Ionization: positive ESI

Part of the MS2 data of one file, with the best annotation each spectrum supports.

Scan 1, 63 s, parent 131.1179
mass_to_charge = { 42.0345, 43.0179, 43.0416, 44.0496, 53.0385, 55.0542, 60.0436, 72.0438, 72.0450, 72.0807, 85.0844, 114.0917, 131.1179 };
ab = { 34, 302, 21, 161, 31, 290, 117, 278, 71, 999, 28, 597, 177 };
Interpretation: Level 2: N-acetylputrescine | C6H14N2O | [M+H]+ | CC(=O)NCCCCN No standard was run, so an isomer is possible. (Carboximidic acids and derivatives).
Peak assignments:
  131.1179 C6H15N2O+ (precursor)
  114.0917 C6H12NO+ (loss of NH3)
  72.0807 C4H10N+ (*CCCCN)
  72.0450 C3H6NO+ (loss of C3H9N)
  72.0438 C3H6NO+ (loss of C3H9N)
  60.0436 C2H6NO+ (loss of C4H9N)
  55.0542 C4H7+ (loss of C2H8N2O)
  43.0179 C2H3O+ (loss of C4H12N2)

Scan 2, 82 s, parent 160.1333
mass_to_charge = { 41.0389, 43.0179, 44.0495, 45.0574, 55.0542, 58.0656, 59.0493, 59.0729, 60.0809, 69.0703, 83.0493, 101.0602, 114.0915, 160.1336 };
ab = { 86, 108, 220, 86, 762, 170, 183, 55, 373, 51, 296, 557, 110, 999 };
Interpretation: [M]+, C8H18NO2, C[N+](C)(C)CCCCC(=O)O, 5-Aminovaleric acid betaine [level 2].
Peak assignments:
  160.1336 C8H18NO2+ (precursor)
  101.0602 C5H9O2+ (*CCCCC(=O)O)
  83.0493 C5H7O+ (loss of C3H11NO)
  60.0809 C3H10N+ protonated trimethylamine
  59.0493 C3H7O+
  58.0656 C3H8N+ dimethyliminium
  55.0542 C4H7+
  44.0495 C2H6N+
  43.0179 C2H3O+

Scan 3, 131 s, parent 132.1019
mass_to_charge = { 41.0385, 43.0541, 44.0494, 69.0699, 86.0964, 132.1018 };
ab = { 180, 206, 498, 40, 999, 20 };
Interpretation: C6H13NO2, [M+H]+: Leucine or an isomer (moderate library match). CC(C)CC(N)C(=O)O Alternative with the same formula: Norleucine (CCCCC(N)C(=O)O).
Peak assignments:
  132.1018 C6H14NO2+ (precursor)
  86.0964 C5H12N+ (loss of CH2O2)
  69.0699 C5H9+ (loss of CH5NO2)
  44.0494 C2H6N+ (loss of C4H8O2)
  43.0541 C3H7+ (loss of C3H7NO2)
  41.0385 C3H5+ (loss of C3H9NO2)

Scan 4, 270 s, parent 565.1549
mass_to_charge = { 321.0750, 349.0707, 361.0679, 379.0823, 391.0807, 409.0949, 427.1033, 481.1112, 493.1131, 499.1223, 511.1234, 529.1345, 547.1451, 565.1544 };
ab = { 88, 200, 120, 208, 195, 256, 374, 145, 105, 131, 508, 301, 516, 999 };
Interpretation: [M+H]+ of C26H28O14: Isoschaftoside, O=c1cc(-c2ccc(O)cc2)oc2c(C3OC(CO)C(O)C(O)C3O)c(O)c(C3OCC(O)C(O)C3O)c(O)c12, or an isomer much like it. Confidence 0.93.
Peak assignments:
  565.1544 C26H29O14+ (precursor)
  547.1451 C26H27O13+ (loss of H2O)
  529.1345 C26H25O12+ (loss of 2 H2O)
  511.1234 C26H23O11+ (loss of 3 H2O)
  499.1223 C25H23O11+ (loss of CH6O3)
  493.1131 C26H21O10+ (loss of H8O4)
  427.1033 C22H19O9+
  321.0750 C19H13O5+
Structure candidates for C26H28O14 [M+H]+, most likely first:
  Isoschaftoside, O=c1cc(-c2ccc(O)cc2)oc2c(C3OC(CO)C(O)C(O)C3O)c(O)c(C3OCC(O)C(O)C3O)c(O)c12 (31%)
  Schaftoside, O=c1cc(-c2ccc(O)cc2)oc2c(C3OCC(O)C(O)C3O)c(O)c(C3OC(CO)C(O)C(O)C3O)c(O)c12 (27%)
  Apigenin 6-C-glucoside 8-C-arabinoside, O=c1cc(-c2ccc(O)cc2)oc2c(C3OC(CO)C(O)C3O)c(O)c(C3OC(CO)C(O)C(O)C3O)c(O)c12 (4%)
  O=c1c(C2OCC(O)C(O)C2O)c(-c2ccc(O)cc2)oc2cc(O)c(C3OC(CO)C(O)C(O)C3O)c(O)c12 (3%)
  something else (35%)

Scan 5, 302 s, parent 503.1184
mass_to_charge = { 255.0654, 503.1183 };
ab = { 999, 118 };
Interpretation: [M+H]+ of C24H22O12: Malonyldaidzin, O=C(O)CC(=O)OCC1OC(Oc2ccc3c(=O)c(-c4ccc(O)cc4)coc3c2)C(O)C(O)C1O, or an isomer much like it. Likely class: Isoflavonoids. Confidence 0.99.
Peak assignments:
  503.1183 C24H23O12+ (precursor)
  255.0654 C15H11O4+

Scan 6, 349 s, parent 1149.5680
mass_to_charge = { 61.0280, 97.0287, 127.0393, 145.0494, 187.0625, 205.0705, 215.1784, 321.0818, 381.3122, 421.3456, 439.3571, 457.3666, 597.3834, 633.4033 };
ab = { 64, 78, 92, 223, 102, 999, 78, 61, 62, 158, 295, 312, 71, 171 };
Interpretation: Ion C55H89O25+, likely [M+H]+ of C55H88O25; structure open. Confidence 0.94.
Peak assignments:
  457.3666 C30H49O3+
  439.3571 C30H47O2+
  421.3456 C30H45O+
  321.0818 C12H17O10+
  205.0705 C8H13O6+
  145.0494 C6H9O4+
  127.0393 C6H7O3+
  97.0287 C5H5O2+
  61.0280 C2H5O2+

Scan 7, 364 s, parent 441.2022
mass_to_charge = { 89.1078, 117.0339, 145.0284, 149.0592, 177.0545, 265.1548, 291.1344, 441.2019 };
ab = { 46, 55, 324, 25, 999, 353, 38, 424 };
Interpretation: C24H28N2O6, [M+H]+: Diferuloyl putrescine or an isomer (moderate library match). c1(C=CC(=O)NCCCCNC(=O)C=Cc2ccc(O)c(OC)c2)ccc(O)c(OC)c1. Class: Benzenoids / Phenols.
Peak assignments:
  441.2019 C24H29N2O6+ (precursor)
  291.1344 C15H19N2O4+
  265.1548 C14H21N2O3+
  177.0545 C10H9O3+
  149.0592 C9H9O2+
  145.0284 C9H5O2+
  117.0339 C8H5O+

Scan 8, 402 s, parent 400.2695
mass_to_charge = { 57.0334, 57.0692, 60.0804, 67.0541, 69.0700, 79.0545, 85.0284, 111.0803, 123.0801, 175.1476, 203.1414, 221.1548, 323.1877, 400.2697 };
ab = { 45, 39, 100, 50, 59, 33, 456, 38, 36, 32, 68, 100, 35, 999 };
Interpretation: Fragments are those of a acylcarnitine. Mass fits CAR 14:2;O2, C21H37NO6, as [M+H]+.
Peak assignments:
  400.2697 C21H38NO6+ (precursor)
  175.1476 C13H19+
  123.0801 C8H11O+
  111.0803 C7H11O+
  85.0284 C4H5O2+
  79.0545 C6H7+
  69.0700 C5H9+
  67.0541 C5H7+
  60.0804 C3H10N+
  57.0692 C4H9+
  57.0334 C3H5O+

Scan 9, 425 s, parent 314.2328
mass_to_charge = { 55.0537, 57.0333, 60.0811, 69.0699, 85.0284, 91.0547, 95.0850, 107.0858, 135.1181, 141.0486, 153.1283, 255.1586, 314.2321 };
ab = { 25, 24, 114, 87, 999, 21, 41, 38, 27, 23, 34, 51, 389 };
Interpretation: Lipid: CAR 10:1 (C17H31NO4, [M+H]+).
Peak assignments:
  314.2321 C17H32NO4+ (precursor)
  255.1586 C14H23O4+ (loss of C3H9N)
  95.0850 C7H11+
  85.0284 C4H5O2+
  69.0699 C5H9+
  60.0811 C3H10N+

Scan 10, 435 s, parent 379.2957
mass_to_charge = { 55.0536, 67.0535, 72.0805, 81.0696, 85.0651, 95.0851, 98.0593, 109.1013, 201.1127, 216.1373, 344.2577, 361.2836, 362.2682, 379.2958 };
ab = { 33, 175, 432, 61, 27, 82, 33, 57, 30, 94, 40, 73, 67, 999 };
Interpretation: Ion formula C22H39N2O3+; adduct and structure open. Confidence 0.99.
Peak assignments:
  379.2958 C22H39N2O3+ (precursor)
  362.2682 C22H36NO3+ (loss of NH3)
  344.2577 C22H34NO2+ (loss of H2O + NH3)
  109.1013 C8H13+
  98.0593 C5H8NO+
  95.0851 C7H11+
  85.0651 C5H9O+
  81.0696 C6H9+
  72.0805 C4H10N+
  67.0535 C5H7+
  55.0536 C4H7+

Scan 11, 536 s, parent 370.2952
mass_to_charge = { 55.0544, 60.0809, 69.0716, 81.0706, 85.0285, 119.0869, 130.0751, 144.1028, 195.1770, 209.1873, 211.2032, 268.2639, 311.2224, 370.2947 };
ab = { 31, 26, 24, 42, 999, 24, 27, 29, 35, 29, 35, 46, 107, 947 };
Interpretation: Lipid: CAR 14:1 (C21H39NO4, [M+H]+). The chain is known only by its carbons and double bonds.
Peak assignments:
  370.2947 C21H40NO4+ (precursor)
  311.2224 C18H31O4+ (loss of C3H9N)
  268.2639 C17H34NO+
  85.0285 C4H5O2+
  81.0706 C6H9+

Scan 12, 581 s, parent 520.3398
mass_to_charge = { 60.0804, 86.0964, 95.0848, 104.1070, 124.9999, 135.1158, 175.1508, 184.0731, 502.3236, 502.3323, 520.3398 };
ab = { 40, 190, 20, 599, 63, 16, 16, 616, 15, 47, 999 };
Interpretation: [M+H]+ of LPC 18:2, C26H50NO7P (rule-based lipid annotation).
Peak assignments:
  520.3398 C26H51NO7P+ (precursor)
  184.0731 C5H15NO4P+
  124.9999 C2H6O4P+
  104.1070 C5H14NO+
  86.0964 C5H12N+
  60.0804 C3H10N+

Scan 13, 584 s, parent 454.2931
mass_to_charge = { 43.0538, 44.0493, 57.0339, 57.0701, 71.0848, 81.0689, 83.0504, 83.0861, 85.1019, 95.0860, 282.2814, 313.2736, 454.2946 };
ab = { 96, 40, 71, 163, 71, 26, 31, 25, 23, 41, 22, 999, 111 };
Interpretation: LPE 16:0, C21H44NO7P, [M+H]+; lysophosphatidylethanolamine by its class-specific fragments.
Peak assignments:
  454.2946 C21H45NO7P+ (precursor)
  313.2736 C19H37O3+
  95.0860 C7H11+
  71.0848 C5H11+
  57.0701 C4H9+
  57.0339 C3H5O+
  44.0493 C2H6N+
  43.0538 C3H7+

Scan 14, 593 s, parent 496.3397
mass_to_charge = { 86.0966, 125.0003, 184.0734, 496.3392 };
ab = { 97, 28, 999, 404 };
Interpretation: Ion formula C24H51NO7P+; adduct and structure open. Likely class: Glycerophospholipids. Confidence 0.99.
Peak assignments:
  496.3392 C24H51NO7P+ (precursor)
  184.0734 C5H15NO4P+
  86.0966 C5H12N+

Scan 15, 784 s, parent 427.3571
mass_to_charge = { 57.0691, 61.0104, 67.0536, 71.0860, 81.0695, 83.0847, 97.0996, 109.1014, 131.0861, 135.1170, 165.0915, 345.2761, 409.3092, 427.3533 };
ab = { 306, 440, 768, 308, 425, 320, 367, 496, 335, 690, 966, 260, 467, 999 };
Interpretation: Ion formula C29H47O2+; adduct and structure open. Confidence 0.96.
Peak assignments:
  427.3533 C29H47O2+ (precursor)
  165.0915 C10H13O2+
  135.1170 C10H15+
  131.0861 C10H11+
  109.1014 C8H13+
  83.0847 C6H11+
  81.0695 C6H9+
  71.0860 C5H11+
  67.0536 C5H7+
  57.0691 C4H9+
Structure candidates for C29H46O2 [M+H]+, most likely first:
  Cholesta-3,5-dien-3-ol acetate, CC(=O)OC1=CC2=CCC3C(CCC4(C)C(C(C)CCCC(C)C)CCC34)C2(C)CC1 (22%)
  CC(C)=CCCC(C)=CCCC(C)CCCC1(C)CCc2c(C)c(O)c(C)c(C)c2O1 (6%)
  something else (72%)

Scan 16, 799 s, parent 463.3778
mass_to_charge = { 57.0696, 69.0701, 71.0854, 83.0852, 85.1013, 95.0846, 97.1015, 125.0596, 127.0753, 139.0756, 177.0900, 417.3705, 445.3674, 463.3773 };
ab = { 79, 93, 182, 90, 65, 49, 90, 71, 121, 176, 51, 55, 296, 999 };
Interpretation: Ion formula C29H51O4+; adduct and structure open. Confidence 0.98.
Peak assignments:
  463.3773 C29H51O4+ (precursor)
  445.3674 C29H49O3+ (loss of H2O)
  177.0900 C11H13O2+
  139.0756 C8H11O2+
  127.0753 C7H11O2+
  125.0596 C7H9O2+
  97.1015 C7H13+
  95.0846 C7H11+
  85.1013 C6H13+
  83.0852 C6H11+
  71.0854 C5H11+
  69.0701 C5H9+
  57.0696 C4H9+
